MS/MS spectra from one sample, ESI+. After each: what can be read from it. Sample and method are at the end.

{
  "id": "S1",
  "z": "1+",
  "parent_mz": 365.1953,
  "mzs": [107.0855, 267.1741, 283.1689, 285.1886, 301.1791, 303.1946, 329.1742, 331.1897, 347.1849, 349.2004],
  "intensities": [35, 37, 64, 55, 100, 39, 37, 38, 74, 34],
  "ann": ["C8H11+", "C19H23O+ (CH6O5 lost)", "C19H23O2+ (CH6O4 lost)", "", "C19H25O3+ (CH2O2 + H2O lost)", "C19H27O3+ (CH2O3 lost)", "C20H25O4+ (2 H2O lost)", "", "C20H27O5+ (H2O lost)", ""]
}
C20H29O6+; most likely C20H28O6 as [M+H]+. No structure assigned. It comes off at 3.2 min.

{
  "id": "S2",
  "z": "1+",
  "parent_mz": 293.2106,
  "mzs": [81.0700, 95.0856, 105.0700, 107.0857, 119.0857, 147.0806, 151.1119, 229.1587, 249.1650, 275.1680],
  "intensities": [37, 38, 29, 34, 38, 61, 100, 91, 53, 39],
  "ann": ["C6H9+", "C7H11+ (C11H18O3 lost)", "C8H9+ (C10H20O3 lost)", "C8H11+ (C10H18O3 lost)", "C9H11+ (C9H18O3 lost)", "C10H11O+ (C8H18O2 lost)", "C10H15O+ (C8H14O2 lost)", "C16H21O+ (C2H8O2 lost)", "", ""]
}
Composition C18H29O3+; not identified further. It comes off at 3.2 min.

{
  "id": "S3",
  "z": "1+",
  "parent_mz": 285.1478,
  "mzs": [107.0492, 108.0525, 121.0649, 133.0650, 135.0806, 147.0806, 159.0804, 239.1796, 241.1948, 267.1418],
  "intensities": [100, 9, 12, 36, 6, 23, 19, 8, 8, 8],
  "ann": ["C7H7O+ (C11H14O2 lost)", "", "C8H9O+ (C10H12O2 lost)", "C9H9O+ (C9H12O2 lost)", "C9H11O+ (C9H10O2 lost)", "C10H11O+ (C8H10O2 lost)", "C11H11O+ (C7H10O2 lost)", "", "", ""]
}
Composition C18H21O3+; not identified further. It comes off at 3.2 min.

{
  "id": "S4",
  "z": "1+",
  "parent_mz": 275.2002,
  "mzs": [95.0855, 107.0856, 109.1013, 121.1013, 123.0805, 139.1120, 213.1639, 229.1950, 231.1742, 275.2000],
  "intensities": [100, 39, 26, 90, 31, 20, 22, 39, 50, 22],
  "ann": ["C7H11+ (C11H16O2 lost)", "C8H11+ (C10H16O2 lost)", "C8H13+ (C10H14O2 lost)", "C9H13+ (C9H14O2 lost)", "C8H11O+ (C10H16O lost)", "C9H15O+ (C9H12O lost)", "C16H21+ (C2H6O2 lost)", "C17H25+ (CH2O2 lost)", "C16H23O+ (C2H4O lost)", "C18H27O2+ precursor"]
}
Composition C18H27O2+; not identified further. It comes off at 3.3 min.

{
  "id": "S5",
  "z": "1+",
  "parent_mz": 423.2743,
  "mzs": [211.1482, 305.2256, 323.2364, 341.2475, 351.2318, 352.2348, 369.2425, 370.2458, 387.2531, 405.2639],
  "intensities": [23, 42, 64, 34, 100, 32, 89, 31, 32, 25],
  "ann": ["C16H19+", "C23H29+ (CH10O6 lost)", "C23H31O+ (CH8O5 lost)", "C23H33O2+ (CH6O4 lost)", "C24H31O2+ (H8O4 lost)", "", "C24H33O3+ (3 H2O lost)", "", "C24H35O4+ (2 H2O lost)", "C24H37O5+ (H2O lost)"]
}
C24H39O6+; most likely C24H38O6 as [M+H]+. No structure assigned. Class: Steroids and steroid derivatives. It comes off at 3.3 min.
Ranked candidates for C24H38O6 [M+H]+: 0.09 CC(CCC(=O)O)C1CCC2C3C(=O)C(O)C4CC(O)CCC4(C)C3CC(O)C12C; 0.08 CC(CCC(=O)O)C1CCC2C3C(O)CC4CC(O)CCC4(C)C3C(=O)C(O)C12C; 0.83 other

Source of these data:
Source: Mus musculus
Acquired on: Q-Exactive
Preparation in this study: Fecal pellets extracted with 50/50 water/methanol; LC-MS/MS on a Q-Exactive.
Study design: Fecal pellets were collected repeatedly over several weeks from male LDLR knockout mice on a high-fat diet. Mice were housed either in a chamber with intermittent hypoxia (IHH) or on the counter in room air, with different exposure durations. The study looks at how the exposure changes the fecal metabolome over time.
Genotype: LDLR knockout
Setting: On counter
Treatment: room air control
Time: collection 11
Medium: high-fat diet
Cage: 7
Material: feces
Latitude and longitude as deposited: 32.84 N, 117.26 W
Extract: 50/50 water/methanol
Dose: 6 weeks
Data set: Mouse Fecal Metabolites
